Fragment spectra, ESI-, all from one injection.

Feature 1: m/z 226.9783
68.996 100 CF3-
78.959 29
102.989 3
112.986 27 C2F3O2-
130.984 4
136.932 10
158.979 2
164.928 4
180.923 5
Assignment: Ion formula C4HF6O4-; adduct and structure open. Confidence 0.98. Retention time: 6.3 min. Energy setting: 60.

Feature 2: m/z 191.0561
57.035 1 C3H5O-
59.014 10 C2H3O2- acetate or sugar cross-ring ion
67.019 4 C4H3O-
69.034 2 C4H5O-
71.014 4 C3H3O2-
73.029 3 C3H5O2-
81.035 3 C5H5O-
83.050 3 C5H7O-
85.030 52 C4H5O2-
87.009 10 C3H3O3-
93.035 21 C6H5O-
97.029 1 C5H5O2-
99.045 3 C5H7O2-
102.949 2
108.022 2
109.030 5 C6H5O2-
111.045 3 C6H7O2-
127.040 6 C6H7O3-
171.030 1
173.045 2 C7H9O5-
191.056 100 C7H11O6- (precursor)
Assignment: Quinic acid, C7H12O6, [M-H]-, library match (level 2). SMILES OC1CC(O)(C(=O)O)CC(O)C1O. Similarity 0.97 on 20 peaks. Retention time: 6.3 min. Energy setting: 60.

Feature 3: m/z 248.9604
58.992 5
60.987 21
68.996 100 CF3-
112.986 63 C2F3O2-
154.974 33 C2F4NaO2-
169.124 3
Assignment: Ion formula C4F6NaO4-; adduct and structure open. This ion alone may not settle the call. Confidence 0.96. Retention time: 6.4 min. Energy setting: 60.

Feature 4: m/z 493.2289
59.014 76 C2H3O2-
68.996 11
71.014 10 C3H3O2-
73.030 6 C3H5O2-
78.959 49
85.029 7 C4H5O2-
96.970 31
101.025 13 C4H5O3-
116.929 8
117.035 8 C8H5O-
139.113 27 C9H15O-
145.030 14 C9H5O2-
161.046 7 C6H9O5-
172.786 7
181.124 16 C11H17O2-
183.103 100 C10H15O3-
194.793 7
243.125 10 C12H19O5-
402.106 8
442.493 8
456.489 9
493.230 39 C22H37O12- (precursor)
Assignment: Ion formula C22H37O12-; adduct and structure open. Confidence 0.95. Retention time: 6.4 min. Energy setting: 60.

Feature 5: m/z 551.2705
59.014 100 C2H3O2-
68.996 7
71.014 30 C3H3O2-
73.030 15 C3H5O2-
83.014 3
85.030 17 C4H5O2-
89.025 9 C3H5O3-
95.014 4
99.926 4
100.934 5
101.024 25 C4H5O3-
112.986 4
113.025 11 C5H5O3-
116.929 6
117.035 4 C8H5O-
145.030 4 C9H5O2-
159.030 4
161.046 23 C6H9O5-
225.151 6 C13H21O3-
227.128 21 C12H19O4-
281.126 8
325.025 3
373.223 33 C19H33O7-
450.299 3
468.151 3
505.268 29
533.255 5
551.270 8 C25H43O13- (precursor)
Assignment: Ion formula C25H43O13-; adduct and structure open. Confidence 1.00. Retention time: 6.4 min. Energy setting: 60.

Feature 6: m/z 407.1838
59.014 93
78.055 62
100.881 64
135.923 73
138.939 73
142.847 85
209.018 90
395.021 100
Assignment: Unknown. Retention time: 6.4 min. Energy setting: 60.

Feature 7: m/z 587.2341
59.014 3
68.996 3
71.014 5 C3H3O2-
77.040 2
78.959 2
87.009 3
93.035 3
101.024 3
121.030 20 C7H5O2-
122.038 5
139.113 4 C9H15O-
149.024 40 C8H5O3-
150.032 99 C8H6O3-•
161.025 3
162.032 5
163.040 3
164.048 3
165.056 100 C9H9O3-
180.044 3
183.103 22 C10H15O3-
195.067 19 C10H11O4-
255.087 2
357.125 2
Assignment: C27H39O14-; most likely C26H38O12 as [M+HCOO]-. No structure assigned. Confidence 0.99. Retention time: 6.4 min. Energy setting: 60.
Candidates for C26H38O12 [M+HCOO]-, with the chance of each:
C=CC(C)(O)CCC=C(C)C(=O)OCC1OC(OCC(O)C(O)c2ccc(O)c(OC)c2)C(O)C(O)C1O 10%
C=CC(C)(O)CCC=C(C)C(=O)OCC1OC(Oc2ccc(C(O)C(O)CO)cc2OC)C(O)C(O)C1O (in silico) 5%
none of these 85%

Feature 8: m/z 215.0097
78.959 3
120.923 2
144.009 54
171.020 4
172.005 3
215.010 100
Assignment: C10H3N2O4-; most likely C10H4N2O4 as [M-H]-. No structure assigned. Confidence 0.99. Retention time: 6.4 min. Energy setting: 60.
Candidates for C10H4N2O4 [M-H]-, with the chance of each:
pyrrolo[3,4-f]isoindole-1,3,5,7-tetrone, O=c1[nH]c(=O)c2cc3c(=O)[nH]c(=O)c3cc12 49%
pyrrolo[3,4-e]isoindole-1,3,6,8-tetrone, O=c1[nH]c(=O)c2c1ccc1c(=O)[nH]c(=O)c12 11%
3,5-diiminofuro[3,4-f][2]benzofuran-1,7-dione, N=c1oc(=O)c2cc3c(=O)oc(=N)c3cc12 4%
none of these 36%

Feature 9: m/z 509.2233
59.014 100 C2H3O2-
68.996 8
71.014 82 C3H3O2-
73.030 38 C3H5O2-
83.014 13 C4H3O2-
85.030 29 C4H5O2-
89.025 46 C3H5O3-
93.035 27 C6H5O-
99.009 9 C4H3O3-
100.934 8
101.025 63 C4H5O3-
113.025 22 C5H5O3-
119.035 14 C4H7O4-
119.050 33 C8H7O-
121.030 15 C7H5O2-
125.024 8 C6H5O3-
131.035 15 C5H7O4-
137.025 25 C7H5O3-
143.051 16 C10H7O-
149.046 12 C5H9O5-
161.046 50 C6H9O5-
179.056 9 C6H11O6-
185.061 12 C12H9O2-
191.056 10 C7H11O6-
227.071 40 C14H11O3-
281.067 44
331.176 64 C16H27O7-
463.220 25 C21H35O11-
Assignment: Ion formula C22H37O13-; adduct and structure open. Confidence 1.00. Retention time: 6.4 min. Energy setting: 60.

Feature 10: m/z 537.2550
59.014 100 C2H3O2-
68.996 9
71.014 17 C3H3O2-
73.030 8 C3H5O2-
78.959 4
83.014 3
85.030 8 C4H5O2-
89.025 5 C3H5O3-
101.024 11 C4H5O3-
105.056 3
112.986 3
113.025 4
143.035 2
161.046 7 C6H9O5-
207.139 3
209.119 8 C12H17O3-
225.150 9 C13H21O3-
227.129 39 C12H19O4-
249.099 6 C10H17O7-
267.108 21 C10H19O8-
287.150 3
519.248 7
537.256 16 C24H41O13- (precursor)
Assignment: Ion formula C24H41O13-; adduct and structure open. Confidence 1.00. Retention time: 6.4 min. Energy setting: 60.

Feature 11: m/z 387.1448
57.034 10 C3H5O-
81.035 8 C5H5O-
83.014 13 C4H3O2-
93.034 11 C6H5O-
95.050 12 C6H7O-
97.030 20 C5H5O2-
108.022 10
109.030 72 C6H5O2-
121.030 11 C7H5O2-
122.038 8
123.045 51 C7H7O2-
125.025 29 C6H5O3-
135.046 10 C8H7O2-
137.025 16 C7H5O3-
139.040 9 C7H7O3-
149.025 11 C8H5O3-
151.040 21 C8H7O3-
159.045 13 C10H7O2-
161.061 10 C10H9O2-
165.019 9 C8H5O4-
179.036 10 C9H7O4-
187.041 10 C11H7O3-
188.049 9
203.072 22 C12H11O3-
205.050 16 C11H9O4-
245.082 42 C14H13O4-
289.072 100 C15H13O6-
343.119 21 C19H19O6-
Assignment: C21H23O7-; most likely C21H24O7 as [M-H]-. No structure assigned. Confidence 0.98. Retention time: 6.4 min. Energy setting: 60.

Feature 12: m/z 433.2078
52.983 8
59.014 100 C2H3O2-
60.913 10
68.996 90
71.014 83 C3H3O2-
73.030 21 C3H5O2-
83.014 17 C4H3O2-
85.029 39 C4H5O2-
89.024 35 C3H5O3-
101.024 65 C4H5O3-
109.029 13 C6H5O2-
112.986 39
113.025 31 C5H5O3-
119.035 16 C4H7O4-
123.045 15 C7H7O2-
126.083 10
161.046 22 C6H9O5-
170.987 10
253.052 34
262.814 13
265.214 12
265.853 12
289.072 47
299.993 16
300.998 16
316.168 13 C19H24O4-•
328.272 11
387.203 65 C19H31O8-
Assignment: Ion formula C20H33O10-; adduct and structure open. Confidence 0.99. Retention time: 6.4 min. Energy setting: 60.

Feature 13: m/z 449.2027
59.014 26 C2H3O2-
59.959 3
68.996 5
71.014 16 C3H3O2-
73.029 12 C3H5O2-
83.014 6 C4H3O2-
85.030 7 C4H5O2-
85.947 3
87.045 4 C4H7O2-
89.024 5 C3H5O3-
99.926 7
101.025 8 C4H5O3-
113.024 6 C5H5O3-
116.929 10
135.082 7 C9H11O-
137.097 32 C9H13O-
155.108 100 C9H15O2-
181.086 7 C10H13O3-
199.098 46 C10H15O4-
449.203 76 C20H33O11- (precursor)
Assignment: Tentative composition C20H33O11-. Confidence 0.88. Retention time: 6.5 min. Energy setting: 60.

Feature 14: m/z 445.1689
57.035 3
68.996 100 CH2NaO2-
93.035 2
112.986 42 C2H2NaO4-
117.035 3
137.024 3
145.030 3
281.068 2
Assignment: Ion formula C18H30NaO11-; adduct and structure open. This ion alone may not settle the call. Confidence 0.97. Retention time: 6.5 min. Energy setting: 60.

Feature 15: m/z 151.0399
78.959 2
93.035 3
95.050 7 C6H7O-
101.025 2
105.035 3
108.022 7
121.028 3
122.037 50 C7H6O2-•
123.045 88 C7H7O2-
135.107 2
151.040 100 C8H7O3- (precursor)
Assignment: Ion formula C8H7O3-; adduct and structure open. Confidence 1.00. Retention time: 6.5 min. Energy setting: 60.

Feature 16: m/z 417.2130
55.019 15 C3H3O-
59.014 100 C2H3O2-
61.988 77
68.085 17
71.014 96 C3H3O2-
73.029 30 C3H5O2-
85.030 38 C4H5O2-
87.009 20 C3H3O3-
89.025 44 C3H5O3-
101.024 71 C4H5O3-
110.924 19
113.025 45 C5H5O3-
148.150 18
161.046 40 C6H9O5-
199.238 21
209.082 35 C11H13O4-
233.067 23 C9H13O7-
371.209 34 C19H31O7-
Assignment: Ion formula C20H33O9-; adduct and structure open. Confidence 0.98. Retention time: 6.5 min. Energy setting: 60.

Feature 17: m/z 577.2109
59.014 2
68.996 100 CH2NaO2-
78.959 3
96.970 2
100.934 2
112.986 62 C2H2NaO4-
Assignment: Ion formula C23H38NaO15-; adduct and structure open. This ion alone may not settle the call. Confidence 0.96. Retention time: 6.5 min. Energy setting: 60.

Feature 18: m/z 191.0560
57.034 2 C3H5O-
58.959 1
59.014 8 C2H3O2- acetate or sugar cross-ring ion
67.019 3 C4H3O-
69.035 3 C4H5O-
71.014 4 C3H3O2-
73.030 3 C3H5O2-
81.035 3 C5H5O-
83.050 2 C5H7O-
85.030 48 C4H5O2-
87.009 8 C3H3O3-
93.035 18 C6H5O-
99.045 2 C5H7O2-
102.949 1
108.022 2
109.030 5 C6H5O2-
111.045 3 C6H7O2-
127.040 6 C6H7O3-
171.030 1
173.046 2 C7H9O5-
191.056 100 C7H11O6- (precursor)
Assignment: Level 2: Quinic acid | C7H12O6 | [M-H]- | O=C(O)C1(O)CC(O)C(O)C(O)C1. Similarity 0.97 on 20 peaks. Retention time: 6.5 min. Energy setting: 60.

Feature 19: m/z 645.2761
58.006 6
59.014 62 C2H3O2-
68.996 8
71.014 5 C3H3O2-
73.029 5 C3H5O2-
78.959 4
87.009 6 C3H3O3-
112.986 12
121.030 17 C7H5O2-
122.038 9
145.030 5 C9H5O2-
149.025 45 C8H5O3-
150.032 100 C8H6O3-•
161.025 7 C9H5O3-
162.032 5
164.048 10 C9H8O3-•
165.056 80 C9H9O3-
195.067 34 C10H11O4-
207.140 5 C13H19O2-
209.119 6 C12H17O3-
225.150 14 C13H21O3-
227.129 57 C12H19O4-
269.141 6
287.150 5 C14H23O6-
309.099 11 C15H17O7-
369.119 4
597.261 4
645.278 5 C30H45O15- (precursor)
Assignment: C30H45O15-; most likely C30H46O15 as [M-H]-. No structure assigned. Confidence 0.93. Retention time: 6.6 min. Energy setting: 60.

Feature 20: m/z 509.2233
55.019 4
57.035 6 C3H5O-
59.014 100 C2H3O2-
71.014 74 C3H3O2-
73.029 23 C3H5O2-
83.014 9 C4H3O2-
85.029 22 C4H5O2-
89.025 54 C3H5O3-
93.035 6 C6H5O-
99.009 8 C4H3O3-
100.934 7
101.025 45 C4H5O3-
111.009 7 C5H3O3-
113.025 17 C5H5O3-
115.040 3
119.035 5 C4H7O4-
119.050 4
125.025 7 C6H5O3-
131.035 27 C5H7O4-
137.025 4 C7H5O3-
143.035 6 C6H7O4-
149.046 36 C5H9O5-
161.045 25 C6H9O5-
163.040 5 C9H7O3-
191.056 12 C7H11O6-
233.067 13 C9H13O7-
331.176 36 C16H27O7-
463.219 44 C21H35O11-
Assignment: Ion formula C22H37O13-; adduct and structure open. Confidence 1.00. Retention time: 6.6 min. Energy setting: 60.

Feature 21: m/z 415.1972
59.014 100 C2H3O2-
71.014 62 C3H3O2-
85.029 41 C4H5O2-
89.025 39 C3H5O3-
93.035 31 C6H5O-
101.025 39 C4H5O3-
181.055 31
238.912 31
Assignment: Ion formula C20H31O9-; adduct and structure open. Confidence 1.00. Retention time: 6.6 min. Energy setting: 60.

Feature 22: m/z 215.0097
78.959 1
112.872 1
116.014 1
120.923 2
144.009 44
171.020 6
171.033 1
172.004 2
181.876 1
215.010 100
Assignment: C10H3N2O4-; most likely C10H4N2O4 as [M-H]-. No structure assigned. Confidence 0.99. Retention time: 6.6 min. Energy setting: 60.
Candidates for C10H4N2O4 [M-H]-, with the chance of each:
pyrrolo[3,4-f]isoindole-1,3,5,7-tetrone, O=c1[nH]c(=O)c2cc3c(=O)[nH]c(=O)c3cc12 49%
pyrrolo[3,4-e]isoindole-1,3,6,8-tetrone, O=c1[nH]c(=O)c2c1ccc1c(=O)[nH]c(=O)c12 11%
3,5-diiminofuro[3,4-f][2]benzofuran-1,7-dione, N=c1oc(=O)c2cc3c(=O)oc(=N)c3cc12 4%
none of these 36%

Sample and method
Organism: Quercus ilex
Acquired on: Thermo Q Exactive Orbitrap
Preparation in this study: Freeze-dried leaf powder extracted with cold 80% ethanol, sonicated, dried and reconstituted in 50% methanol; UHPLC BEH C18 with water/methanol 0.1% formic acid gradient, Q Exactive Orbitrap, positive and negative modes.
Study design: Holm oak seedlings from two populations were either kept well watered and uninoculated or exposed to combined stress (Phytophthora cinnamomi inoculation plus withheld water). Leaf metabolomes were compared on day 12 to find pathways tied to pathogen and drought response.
Material: leaf
Method: negative mode
Treatment: control (watered, not inoculated)
Time: day 12
Title: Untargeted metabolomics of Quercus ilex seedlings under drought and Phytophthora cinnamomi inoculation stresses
